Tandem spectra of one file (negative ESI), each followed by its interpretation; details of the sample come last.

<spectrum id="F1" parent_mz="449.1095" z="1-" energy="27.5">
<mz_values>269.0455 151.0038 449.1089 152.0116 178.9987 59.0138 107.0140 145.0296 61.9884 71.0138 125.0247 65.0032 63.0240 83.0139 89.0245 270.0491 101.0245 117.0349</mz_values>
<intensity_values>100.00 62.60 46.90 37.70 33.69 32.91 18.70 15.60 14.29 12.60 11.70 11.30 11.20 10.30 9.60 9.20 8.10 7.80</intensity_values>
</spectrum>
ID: Ion formula C21H21O11-; adduct and structure open. (p = 1.00).
Peak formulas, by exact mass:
  m/z 59.0138 C2H3O2-
  m/z 63.0240 C5H3-
  m/z 65.0032 C4HO-
  m/z 71.0138 C3H3O2-
  m/z 83.0139 C4H3O2-
  m/z 89.0245 C3H5O3-
  m/z 101.0245 C4H5O3-
  m/z 117.0349 C8H5O-
  m/z 125.0247 C6H5O3-
  m/z 145.0296 C9H5O2-
  m/z 152.0116 C7H4O4-•
  m/z 269.0455 C15H9O5-
  m/z 449.1089 precursor

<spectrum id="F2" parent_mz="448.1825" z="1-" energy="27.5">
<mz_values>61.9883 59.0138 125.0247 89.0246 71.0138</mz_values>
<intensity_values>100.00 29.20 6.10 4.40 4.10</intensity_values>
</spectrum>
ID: The ion is best explained as C19H30NO11-.
Peak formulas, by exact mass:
  m/z 59.0138 C2H3O2-
  m/z 71.0138 C3H3O2-
  m/z 89.0246 C3H5O3-
  m/z 125.0247 C6H5O3-

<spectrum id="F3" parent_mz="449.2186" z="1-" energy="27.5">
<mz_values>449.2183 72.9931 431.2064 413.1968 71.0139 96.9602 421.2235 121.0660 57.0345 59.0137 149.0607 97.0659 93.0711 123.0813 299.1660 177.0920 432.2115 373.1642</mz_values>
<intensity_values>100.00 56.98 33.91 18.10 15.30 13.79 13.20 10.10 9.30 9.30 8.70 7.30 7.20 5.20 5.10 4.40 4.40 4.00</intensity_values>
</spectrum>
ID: Likely formula C24H34O8 ([M-H]-, ion C24H33O8-). (p = 0.98).
Peak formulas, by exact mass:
  m/z 57.0345 C3H5O-
  m/z 59.0137 C2H3O2-
  m/z 71.0139 C3H3O2-
  m/z 72.9931 C2HO3-
  m/z 93.0711 C7H9-
  m/z 97.0659 C6H9O-
  m/z 121.0660 C8H9O-
  m/z 123.0813 C8H11O-
  m/z 149.0607 C9H9O2-
  m/z 177.0920 C11H13O2-
  m/z 299.1660 C19H23O3-
  m/z 413.1968 C24H29O6- (2 H2O lost)
  m/z 421.2235 C23H33O7- (CO lost)
  m/z 449.2183 precursor

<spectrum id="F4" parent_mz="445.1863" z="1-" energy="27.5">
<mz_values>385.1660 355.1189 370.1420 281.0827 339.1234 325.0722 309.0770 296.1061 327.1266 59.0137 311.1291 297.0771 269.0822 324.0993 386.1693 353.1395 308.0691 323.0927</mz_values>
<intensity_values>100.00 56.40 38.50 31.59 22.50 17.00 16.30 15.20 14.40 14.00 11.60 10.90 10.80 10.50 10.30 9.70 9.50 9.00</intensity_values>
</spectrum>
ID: Ion formula C24H29O8-; adduct and structure open. (p = 0.97).
Peak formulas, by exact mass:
  m/z 59.0137 C2H3O2-
  m/z 269.0822 C16H13O4-
  m/z 281.0827 C17H13O4-
  m/z 296.1061 C18H16O4-•
  m/z 297.0771 C17H13O5-
  m/z 311.1291 C19H19O4-
  m/z 339.1234 C20H19O5-
  m/z 353.1395 C21H21O5- (C3H8O3 lost)
  m/z 355.1189 C20H19O6- (C4H10O2 lost)
  m/z 370.1420 C21H22O6-•
  m/z 385.1660 C22H25O6- (C2H4O2 lost)

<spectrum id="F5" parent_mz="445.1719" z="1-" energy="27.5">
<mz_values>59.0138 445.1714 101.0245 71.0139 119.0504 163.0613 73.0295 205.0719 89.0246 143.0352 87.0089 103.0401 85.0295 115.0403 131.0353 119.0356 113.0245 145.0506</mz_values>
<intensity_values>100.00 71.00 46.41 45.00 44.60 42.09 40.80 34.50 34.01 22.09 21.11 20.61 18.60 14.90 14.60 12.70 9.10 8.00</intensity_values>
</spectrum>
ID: Likely formula C20H30O11 ([M-H]-, ion C20H29O11-). (p = 1.00).
Structure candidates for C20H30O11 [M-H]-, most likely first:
  CC1OC(OCC2OC(OCCc3ccc(O)cc3)C(O)C(O)C2O)C(O)C(O)C1O 0.44
  crosatoside B, CC1OC(OC2C(OCCc3ccc(O)cc3)OC(CO)C(O)C2O)C(O)C(O)C1O 0.04
  something else 0.52
Peak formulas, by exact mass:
  m/z 59.0138 C2H3O2-
  m/z 71.0139 C3H3O2-
  m/z 73.0295 C3H5O2-
  m/z 85.0295 C4H5O2-
  m/z 87.0089 C3H3O3-
  m/z 89.0246 C3H5O3-
  m/z 101.0245 C4H5O3-
  m/z 103.0401 C4H7O3-
  m/z 113.0245 C5H5O3-
  m/z 115.0403 C5H7O3-
  m/z 119.0356 C4H7O4-
  m/z 119.0504 C8H7O-
  m/z 131.0353 C5H7O4-
  m/z 143.0352 C6H7O4-
  m/z 145.0506 C6H9O4-
  m/z 163.0613 C6H11O5-
  m/z 205.0719 C8H13O6-
  m/z 445.1714 precursor

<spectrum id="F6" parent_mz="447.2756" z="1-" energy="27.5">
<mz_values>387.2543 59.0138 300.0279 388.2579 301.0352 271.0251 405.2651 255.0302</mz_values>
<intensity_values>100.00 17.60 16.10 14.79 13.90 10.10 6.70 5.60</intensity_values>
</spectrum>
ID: Ion formula C26H39O6-; adduct and structure open. Class: Steroids and steroid derivatives. (p = 0.94).
Peak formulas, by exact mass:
  m/z 59.0138 C2H3O2-
  m/z 387.2543 C24H35O4- (C2H4O2 lost)
  m/z 405.2651 C24H37O5- (C2H2O lost)

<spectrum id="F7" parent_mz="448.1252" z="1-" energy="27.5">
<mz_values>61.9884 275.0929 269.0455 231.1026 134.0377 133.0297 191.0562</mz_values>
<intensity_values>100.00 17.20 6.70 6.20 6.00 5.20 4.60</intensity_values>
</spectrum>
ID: Formula only (level 4): ion C21H22NO10-; adduct uncertain.
Peak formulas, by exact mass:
  m/z 133.0297 C8H5O2-
  m/z 191.0562 C7H11O6-
  m/z 231.1026 C14H15O3-
  m/z 269.0455 C15H9O5-
  m/z 275.0929 C15H15O5-

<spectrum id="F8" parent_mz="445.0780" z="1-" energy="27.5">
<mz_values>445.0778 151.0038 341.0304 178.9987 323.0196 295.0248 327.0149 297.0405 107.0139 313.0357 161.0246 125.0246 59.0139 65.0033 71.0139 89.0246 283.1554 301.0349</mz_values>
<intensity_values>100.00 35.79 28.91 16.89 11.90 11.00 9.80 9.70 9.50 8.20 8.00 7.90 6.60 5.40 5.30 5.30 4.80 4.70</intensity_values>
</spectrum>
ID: Likely formula C21H18O11 ([M-H]-, ion C21H17O11-). (p = 1.00).
Peak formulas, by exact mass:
  m/z 59.0139 C2H3O2-
  m/z 65.0033 C4HO-
  m/z 71.0139 C3H3O2-
  m/z 89.0246 C3H5O3-
  m/z 125.0246 C6H5O3-
  m/z 161.0246 C9H5O3-
  m/z 297.0405 C16H9O6-
  m/z 301.0349 C15H9O7-
  m/z 313.0357 C16H9O7-
  m/z 341.0304 C17H9O8-
  m/z 445.0778 precursor

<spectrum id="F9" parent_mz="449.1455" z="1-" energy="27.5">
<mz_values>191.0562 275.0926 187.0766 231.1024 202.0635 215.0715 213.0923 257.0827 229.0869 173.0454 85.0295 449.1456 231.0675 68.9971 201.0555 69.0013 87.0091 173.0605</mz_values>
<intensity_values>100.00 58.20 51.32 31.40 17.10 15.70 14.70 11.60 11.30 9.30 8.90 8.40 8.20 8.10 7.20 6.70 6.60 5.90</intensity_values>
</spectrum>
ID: Likely formula C22H26O10 ([M-H]-, ion C22H25O10-). (p = 0.98).
Peak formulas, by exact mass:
  m/z 85.0295 C4H5O2-
  m/z 87.0091 C3H3O3-
  m/z 173.0454 C7H9O5-
  m/z 173.0605 C11H9O2-
  m/z 187.0766 C12H11O2-
  m/z 191.0562 C7H11O6-
  m/z 201.0555 C12H9O3-
  m/z 202.0635 C12H10O3-•
  m/z 213.0923 C14H13O2-
  m/z 215.0715 C13H11O3-
  m/z 229.0869 C14H13O3-
  m/z 231.0675 C13H11O4-
  m/z 231.1024 C14H15O3-
  m/z 257.0827 C15H13O4-
  m/z 275.0926 C15H15O5-
  m/z 449.1456 precursor

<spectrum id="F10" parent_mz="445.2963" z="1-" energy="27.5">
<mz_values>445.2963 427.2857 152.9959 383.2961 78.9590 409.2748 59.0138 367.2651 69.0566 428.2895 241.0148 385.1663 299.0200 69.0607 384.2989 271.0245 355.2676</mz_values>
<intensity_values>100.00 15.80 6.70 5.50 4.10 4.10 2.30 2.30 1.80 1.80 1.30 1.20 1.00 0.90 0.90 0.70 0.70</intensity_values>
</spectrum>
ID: Ion formula C27H41O5-; adduct and structure open. (p = 0.97).
Peak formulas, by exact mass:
  m/z 59.0138 C2H3O2-
  m/z 367.2651 C25H35O2- (C2H6O3 lost)
  m/z 383.2961 C26H39O2- (CH2O3 lost)
  m/z 409.2748 C27H37O3- (2 H2O lost)
  m/z 427.2857 C27H39O4- (H2O lost)
  m/z 445.2963 precursor

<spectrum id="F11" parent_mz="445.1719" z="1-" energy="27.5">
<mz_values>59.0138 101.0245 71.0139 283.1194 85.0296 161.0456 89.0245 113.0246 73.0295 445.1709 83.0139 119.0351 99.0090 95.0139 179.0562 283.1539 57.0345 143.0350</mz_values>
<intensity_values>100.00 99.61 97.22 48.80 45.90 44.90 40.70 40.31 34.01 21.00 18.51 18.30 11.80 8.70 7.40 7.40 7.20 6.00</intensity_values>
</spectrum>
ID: Ion formula C20H29O11-; adduct and structure open. Class: Organooxygen compounds. (p = 1.00).
Peak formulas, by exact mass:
  m/z 57.0345 C3H5O-
  m/z 59.0138 C2H3O2-
  m/z 71.0139 C3H3O2-
  m/z 73.0295 C3H5O2-
  m/z 83.0139 C4H3O2-
  m/z 85.0296 C4H5O2-
  m/z 89.0245 C3H5O3-
  m/z 95.0139 C5H3O2-
  m/z 99.0090 C4H3O3-
  m/z 101.0245 C4H5O3-
  m/z 113.0246 C5H5O3-
  m/z 119.0351 C4H7O4-
  m/z 143.0350 C6H7O4-
  m/z 161.0456 C6H9O5-
  m/z 179.0562 C6H11O6-
  m/z 283.1194 C14H19O6-
  m/z 445.1709 precursor

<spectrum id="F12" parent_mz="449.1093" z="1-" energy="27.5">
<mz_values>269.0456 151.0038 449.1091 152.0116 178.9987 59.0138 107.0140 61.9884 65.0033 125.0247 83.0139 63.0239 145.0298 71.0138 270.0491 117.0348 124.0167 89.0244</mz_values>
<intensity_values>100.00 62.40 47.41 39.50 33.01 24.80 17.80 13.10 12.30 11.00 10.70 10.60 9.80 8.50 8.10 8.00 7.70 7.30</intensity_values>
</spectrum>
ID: Ion formula C21H21O11-; adduct and structure open. Class: Flavonoids. (p = 1.00).
Peak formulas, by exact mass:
  m/z 59.0138 C2H3O2-
  m/z 63.0239 C5H3-
  m/z 65.0033 C4HO-
  m/z 71.0138 C3H3O2-
  m/z 83.0139 C4H3O2-
  m/z 89.0244 C3H5O3-
  m/z 117.0348 C8H5O-
  m/z 125.0247 C6H5O3-
  m/z 145.0298 C9H5O2-
  m/z 152.0116 C7H4O4-•
  m/z 269.0456 C15H9O5-
  m/z 449.1091 precursor

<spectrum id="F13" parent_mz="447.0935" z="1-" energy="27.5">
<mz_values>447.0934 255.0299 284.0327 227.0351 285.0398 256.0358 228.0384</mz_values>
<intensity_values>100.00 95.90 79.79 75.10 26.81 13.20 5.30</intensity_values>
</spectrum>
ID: Neutral formula C21H20O11 ([M-H]-); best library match Kaempferol-3-O-glucoside, SMILES O=c1c(OC2OC(CO)C(O)C(O)C2O)c(-c2ccc(O)cc2)oc2cc(O)cc(O)c12. No standard was run, so an isomer is possible.
Peak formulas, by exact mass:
  m/z 227.0351 C13H7O4-
  m/z 284.0327 C15H8O6-•
  m/z 447.0934 precursor

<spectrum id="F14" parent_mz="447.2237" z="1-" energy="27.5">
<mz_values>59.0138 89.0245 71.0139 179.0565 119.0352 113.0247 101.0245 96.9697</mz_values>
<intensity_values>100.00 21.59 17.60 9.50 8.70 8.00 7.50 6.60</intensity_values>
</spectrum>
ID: Ion formula C21H35O10-; adduct and structure open. Class: Prenol lipids. (p = 1.00).
Peak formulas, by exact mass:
  m/z 59.0138 C2H3O2-
  m/z 71.0139 C3H3O2-
  m/z 89.0245 C3H5O3-
  m/z 101.0245 C4H5O3-
  m/z 113.0247 C5H5O3-
  m/z 119.0352 C4H7O4-
  m/z 179.0565 C6H11O6-

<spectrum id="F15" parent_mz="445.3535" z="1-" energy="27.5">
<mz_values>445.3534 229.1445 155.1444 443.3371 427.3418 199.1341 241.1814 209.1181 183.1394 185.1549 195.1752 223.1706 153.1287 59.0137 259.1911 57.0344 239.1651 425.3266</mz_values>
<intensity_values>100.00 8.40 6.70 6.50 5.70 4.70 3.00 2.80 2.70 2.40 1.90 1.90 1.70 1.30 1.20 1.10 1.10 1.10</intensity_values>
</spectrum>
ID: Likely formula C25H50O6 ([M-H]-, ion C25H49O6-). Class: Fatty Acyls. (p = 0.97).
Structure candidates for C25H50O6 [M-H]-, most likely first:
  CCCCCCCCCC(O)C(O)CCC(O)C(O)CCCCCCCCCC(=O)O (in silico) 0.13
  something else 0.87
Peak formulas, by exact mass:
  m/z 57.0344 C3H5O-
  m/z 59.0137 C2H3O2-
  m/z 153.1287 C10H17O-
  m/z 155.1444 C10H19O-
  m/z 183.1394 C11H19O2-
  m/z 185.1549 C11H21O2-
  m/z 195.1752 C13H23O-
  m/z 199.1341 C11H19O3-
  m/z 209.1181 C12H17O3-
  m/z 223.1706 C14H23O2-
  m/z 229.1445 C12H21O4-
  m/z 239.1651 C14H23O3-
  m/z 241.1814 C14H25O3-
  m/z 259.1911 C14H27O4-
  m/z 445.3534 precursor

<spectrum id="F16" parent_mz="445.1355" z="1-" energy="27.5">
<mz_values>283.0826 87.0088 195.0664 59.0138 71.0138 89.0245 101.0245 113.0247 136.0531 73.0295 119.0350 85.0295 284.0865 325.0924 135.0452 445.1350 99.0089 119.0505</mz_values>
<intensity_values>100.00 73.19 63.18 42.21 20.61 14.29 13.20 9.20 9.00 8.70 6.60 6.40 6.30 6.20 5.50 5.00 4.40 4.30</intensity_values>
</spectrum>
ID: Likely formula C19H26O12 ([M-H]-, ion C19H25O12-). Class: Organooxygen compounds. (p = 0.94).
Peak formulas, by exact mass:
  m/z 59.0138 C2H3O2-
  m/z 71.0138 C3H3O2-
  m/z 73.0295 C3H5O2-
  m/z 85.0295 C4H5O2-
  m/z 87.0088 C3H3O3-
  m/z 89.0245 C3H5O3-
  m/z 99.0089 C4H3O3-
  m/z 101.0245 C4H5O3-
  m/z 113.0247 C5H5O3-
  m/z 119.0350 C4H7O4-
  m/z 119.0505 C8H7O-
  m/z 135.0452 C8H7O2-
  m/z 195.0664 C10H11O4-
  m/z 283.0826 C13H15O7-
  m/z 325.0924 C15H17O8-
  m/z 445.1350 precursor

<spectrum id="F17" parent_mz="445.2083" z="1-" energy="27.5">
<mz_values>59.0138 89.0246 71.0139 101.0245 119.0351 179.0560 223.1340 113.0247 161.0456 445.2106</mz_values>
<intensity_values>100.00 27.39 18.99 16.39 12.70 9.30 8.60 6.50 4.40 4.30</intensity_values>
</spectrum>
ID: Likely formula C21H34O10 ([M-H]-, ion C21H33O10-). Class: Prenol lipids. (p = 0.72).
Structure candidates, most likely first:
  CC(C=CC1(O)C(C)(C)CC(OC2OC(CO)C(O)C(O)C2O)CC1(C)O)=CC(=O)O as [M-H]- 0.05
  CC(=O)C=CC=C1C(C)(C)CC(OC2OC(CO)C(O)C(O)C2O)CC1(C)O as [M+HCOO]- 0.04
  CC(=CCC(COC1OC(CO)C(O)C(O)C1O)C(C)C(=O)O)CC1CC(C)C(=O)O1 as [M-H]- 0.03
  something else 0.88
Peak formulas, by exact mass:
  m/z 59.0138 C2H3O2-
  m/z 71.0139 C3H3O2-
  m/z 89.0246 C3H5O3-
  m/z 101.0245 C4H5O3-
  m/z 113.0247 C5H5O3-
  m/z 119.0351 C4H7O4-
  m/z 161.0456 C6H9O5-
  m/z 179.0560 C6H11O6-
  m/z 223.1340 C13H19O3-
  m/z 445.2106 precursor

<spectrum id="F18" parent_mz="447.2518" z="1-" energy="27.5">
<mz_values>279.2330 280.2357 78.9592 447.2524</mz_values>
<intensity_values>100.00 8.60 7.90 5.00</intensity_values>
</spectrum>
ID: Ion formula C22H40O7P-; adduct and structure open. (p = 0.98).
Peak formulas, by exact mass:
  m/z 78.9592 O3P-
  m/z 279.2330 C18H31O2-
  m/z 447.2524 precursor

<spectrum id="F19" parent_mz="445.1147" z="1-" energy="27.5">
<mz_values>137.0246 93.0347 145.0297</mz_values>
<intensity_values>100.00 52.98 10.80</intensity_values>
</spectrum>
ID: Likely formula C22H22O10 ([M-H]-, ion C22H21O10-). (p = 0.99).
Peak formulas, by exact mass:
  m/z 93.0347 C6H5O-
  m/z 137.0246 C7H5O3-
  m/z 145.0297 C9H5O2-

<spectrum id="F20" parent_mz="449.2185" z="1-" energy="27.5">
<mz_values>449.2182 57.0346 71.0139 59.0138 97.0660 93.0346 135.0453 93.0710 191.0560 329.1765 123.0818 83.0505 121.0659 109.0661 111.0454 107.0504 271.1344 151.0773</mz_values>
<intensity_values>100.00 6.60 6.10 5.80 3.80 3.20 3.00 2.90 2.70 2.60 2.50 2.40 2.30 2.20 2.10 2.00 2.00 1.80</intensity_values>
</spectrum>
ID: Likely formula C24H34O8 ([M-H]-, ion C24H33O8-). (p = 0.92).
Peak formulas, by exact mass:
  m/z 57.0346 C3H5O-
  m/z 59.0138 C2H3O2-
  m/z 71.0139 C3H3O2-
  m/z 83.0505 C5H7O-
  m/z 93.0346 C6H5O-
  m/z 93.0710 C7H9-
  m/z 97.0660 C6H9O-
  m/z 107.0504 C7H7O-
  m/z 109.0661 C7H9O-
  m/z 111.0454 C6H7O2-
  m/z 121.0659 C8H9O-
  m/z 123.0818 C8H11O-
  m/z 135.0453 C8H7O2-
  m/z 151.0773 C9H11O2-
  m/z 191.0560 C7H11O6-
  m/z 271.1344 C17H19O3-
  m/z 329.1765 C20H25O4-
  m/z 449.2182 precursor

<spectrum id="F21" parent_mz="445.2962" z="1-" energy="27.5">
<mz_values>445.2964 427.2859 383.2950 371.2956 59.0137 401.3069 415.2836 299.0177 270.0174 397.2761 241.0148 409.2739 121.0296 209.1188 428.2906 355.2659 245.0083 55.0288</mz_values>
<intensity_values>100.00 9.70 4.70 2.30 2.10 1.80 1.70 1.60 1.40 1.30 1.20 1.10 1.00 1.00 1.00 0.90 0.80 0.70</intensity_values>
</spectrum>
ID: Ion formula C27H41O5-; adduct and structure open. (p = 1.00).
Peak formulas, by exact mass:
  m/z 59.0137 C2H3O2-
  m/z 121.0296 C7H5O2-
  m/z 209.1188 C12H17O3-
  m/z 355.2659 C24H35O2- (C3H6O3 lost)
  m/z 371.2956 C25H39O2- (C2H2O3 lost)
  m/z 383.2950 C26H39O2- (CH2O3 lost)
  m/z 397.2761 C26H37O3- (CH4O2 lost)
  m/z 401.3069 C26H41O3- (CO2 lost)
  m/z 427.2859 C27H39O4- (H2O lost)
  m/z 445.2964 precursor

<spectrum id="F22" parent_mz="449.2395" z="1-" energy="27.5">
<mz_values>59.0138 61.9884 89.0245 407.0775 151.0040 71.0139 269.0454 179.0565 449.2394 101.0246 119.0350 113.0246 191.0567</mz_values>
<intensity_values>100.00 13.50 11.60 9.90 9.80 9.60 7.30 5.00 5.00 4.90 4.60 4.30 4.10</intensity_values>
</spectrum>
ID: Ion formula C21H37O10-; adduct and structure open. (p = 1.00).
Peak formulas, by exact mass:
  m/z 59.0138 C2H3O2-
  m/z 71.0139 C3H3O2-
  m/z 89.0245 C3H5O3-
  m/z 101.0246 C4H5O3-
  m/z 113.0246 C5H5O3-
  m/z 119.0350 C4H7O4-
  m/z 179.0565 C6H11O6-
  m/z 191.0567 C7H11O6-
  m/z 449.2394 precursor

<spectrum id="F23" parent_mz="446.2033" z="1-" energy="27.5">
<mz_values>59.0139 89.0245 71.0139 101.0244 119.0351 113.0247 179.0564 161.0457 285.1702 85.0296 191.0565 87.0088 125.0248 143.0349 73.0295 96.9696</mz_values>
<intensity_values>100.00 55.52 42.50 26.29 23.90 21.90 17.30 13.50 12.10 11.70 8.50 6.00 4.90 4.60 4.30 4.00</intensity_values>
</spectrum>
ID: Ion formula C20H32NO10-; adduct and structure open. (p = 0.94).
Peak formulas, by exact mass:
  m/z 59.0139 C2H3O2-
  m/z 71.0139 C3H3O2-
  m/z 73.0295 C3H5O2-
  m/z 85.0296 C4H5O2-
  m/z 87.0088 C3H3O3-
  m/z 89.0245 C3H5O3-
  m/z 101.0244 C4H5O3-
  m/z 113.0247 C5H5O3-
  m/z 119.0351 C4H7O4-
  m/z 125.0248 C6H5O3-
  m/z 143.0349 C6H7O4-
  m/z 161.0457 C6H9O5-
  m/z 179.0564 C6H11O6-
  m/z 191.0565 C7H11O6-

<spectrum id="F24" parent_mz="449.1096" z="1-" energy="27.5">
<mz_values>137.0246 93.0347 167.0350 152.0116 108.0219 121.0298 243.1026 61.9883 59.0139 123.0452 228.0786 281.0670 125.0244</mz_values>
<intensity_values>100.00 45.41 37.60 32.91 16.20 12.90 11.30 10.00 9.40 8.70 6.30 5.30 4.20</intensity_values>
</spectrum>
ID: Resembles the [M-H]- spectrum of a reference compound (COc1cc(C(=O)O)ccc1OC1OC(COC(=O)c2ccc(O)c(O)c2)C(O)C(O)C1O, m/z 465.1038); the precursor differs by -O. Ion C21H21O11-, neutral C21H22O11. Reads as one oxygen fewer (a deoxy form). The formula is firmer than the structure. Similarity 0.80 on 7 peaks.
Peak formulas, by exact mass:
  m/z 93.0347 C6H5O-
  m/z 108.0219 C6H4O2-•
  m/z 123.0452 C7H7O2-
  m/z 137.0246 C7H5O3-
  m/z 152.0116 C7H4O4-•
  m/z 167.0350 C8H7O4-

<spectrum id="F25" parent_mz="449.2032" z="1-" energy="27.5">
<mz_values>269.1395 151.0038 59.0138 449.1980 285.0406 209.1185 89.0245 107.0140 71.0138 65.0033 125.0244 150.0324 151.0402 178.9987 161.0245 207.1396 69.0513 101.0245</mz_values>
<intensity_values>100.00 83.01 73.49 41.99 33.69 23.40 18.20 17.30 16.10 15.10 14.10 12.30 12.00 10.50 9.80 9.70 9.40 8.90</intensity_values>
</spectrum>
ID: The ion is best explained as C20H33O11-.
Peak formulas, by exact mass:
  m/z 59.0138 C2H3O2-
  m/z 65.0033 C4HO-
  m/z 71.0138 C3H3O2-
  m/z 89.0245 C3H5O3-
  m/z 101.0245 C4H5O3-
  m/z 125.0244 C6H5O3-
  m/z 150.0324 C8H6O3-•
  m/z 151.0402 C8H7O3-
  m/z 161.0245 C9H5O3-
  m/z 207.1396 C13H19O2-
  m/z 209.1185 C12H17O3-
  m/z 269.1395 C14H21O5-

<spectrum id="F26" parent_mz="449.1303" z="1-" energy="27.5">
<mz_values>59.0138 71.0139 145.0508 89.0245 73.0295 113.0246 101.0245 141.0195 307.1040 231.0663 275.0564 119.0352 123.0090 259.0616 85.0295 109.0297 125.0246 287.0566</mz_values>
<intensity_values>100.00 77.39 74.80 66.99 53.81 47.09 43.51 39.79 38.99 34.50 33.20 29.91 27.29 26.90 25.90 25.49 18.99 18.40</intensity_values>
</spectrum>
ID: Ion formula C18H25O13-; adduct and structure open. (p = 0.97).
Peak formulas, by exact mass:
  m/z 59.0138 C2H3O2-
  m/z 71.0139 C3H3O2-
  m/z 73.0295 C3H5O2-
  m/z 85.0295 C4H5O2-
  m/z 89.0245 C3H5O3-
  m/z 101.0245 C4H5O3-
  m/z 109.0297 C6H5O2-
  m/z 113.0246 C5H5O3-
  m/z 119.0352 C4H7O4-
  m/z 125.0246 C6H5O3-
  m/z 141.0195 C6H5O4-
  m/z 145.0508 C6H9O4-
  m/z 231.0663 C13H11O4-
  m/z 287.0566 C15H11O6-
  m/z 307.1040 C12H19O9-

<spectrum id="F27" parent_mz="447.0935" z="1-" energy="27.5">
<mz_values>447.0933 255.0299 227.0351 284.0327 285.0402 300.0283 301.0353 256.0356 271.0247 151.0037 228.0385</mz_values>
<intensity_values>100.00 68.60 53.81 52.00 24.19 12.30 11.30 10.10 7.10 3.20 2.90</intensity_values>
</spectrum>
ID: Putatively Kaempferol-3-O-glucoside (C21H20O11, [M-H]-): O=c1c(OC2OC(CO)C(O)C(O)C2O)c(-c2ccc(O)cc2)oc2cc(O)cc(O)c12 A positional isomer or stereoisomer could give the same spectrum. Class: Phenylpropanoids and polyketides > Flavonoids.
Peak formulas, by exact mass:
  m/z 227.0351 C13H7O4-
  m/z 284.0327 C15H8O6-•
  m/z 285.0402 C15H9O6-
  m/z 447.0933 precursor

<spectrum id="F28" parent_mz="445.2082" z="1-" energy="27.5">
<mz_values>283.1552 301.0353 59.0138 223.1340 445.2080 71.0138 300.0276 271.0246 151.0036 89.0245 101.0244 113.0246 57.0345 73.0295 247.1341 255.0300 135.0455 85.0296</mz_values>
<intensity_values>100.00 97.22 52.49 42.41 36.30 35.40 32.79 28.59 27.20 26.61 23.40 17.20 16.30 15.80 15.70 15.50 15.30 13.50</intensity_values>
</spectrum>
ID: Likely formula C21H34O10 ([M-H]-, ion C21H33O10-). (p = 0.99).
Peak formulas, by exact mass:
  m/z 57.0345 C3H5O-
  m/z 59.0138 C2H3O2-
  m/z 71.0138 C3H3O2-
  m/z 73.0295 C3H5O2-
  m/z 85.0296 C4H5O2-
  m/z 89.0245 C3H5O3-
  m/z 101.0244 C4H5O3-
  m/z 113.0246 C5H5O3-
  m/z 135.0455 C8H7O2-
  m/z 223.1340 C13H19O3-
  m/z 247.1341 C15H19O3-
  m/z 283.1552 C15H23O5-
  m/z 445.2080 precursor

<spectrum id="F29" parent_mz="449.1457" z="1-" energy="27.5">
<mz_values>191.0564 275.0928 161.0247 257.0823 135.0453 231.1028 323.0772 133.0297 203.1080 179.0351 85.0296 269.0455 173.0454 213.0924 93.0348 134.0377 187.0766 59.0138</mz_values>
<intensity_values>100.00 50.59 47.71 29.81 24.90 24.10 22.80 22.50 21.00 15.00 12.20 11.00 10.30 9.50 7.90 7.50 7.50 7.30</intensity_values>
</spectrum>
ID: Likely formula C22H26O10 ([M-H]-, ion C22H25O10-). (p = 0.99).
Peak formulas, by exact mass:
  m/z 59.0138 C2H3O2-
  m/z 85.0296 C4H5O2-
  m/z 93.0348 C6H5O-
  m/z 133.0297 C8H5O2-
  m/z 135.0453 C8H7O2-
  m/z 161.0247 C9H5O3-
  m/z 173.0454 C7H9O5-
  m/z 179.0351 C9H7O4-
  m/z 187.0766 C12H11O2-
  m/z 191.0564 C7H11O6-
  m/z 203.1080 C13H15O2-
  m/z 213.0924 C14H13O2-
  m/z 231.1028 C14H15O3-
  m/z 257.0823 C15H13O4-
  m/z 269.0455 C15H9O5-
  m/z 275.0928 C15H15O5-
  m/z 323.0772 C15H15O8-

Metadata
Species named by the depositors: Schisandra chinensis
Instrument: Q Exactive
Dataset: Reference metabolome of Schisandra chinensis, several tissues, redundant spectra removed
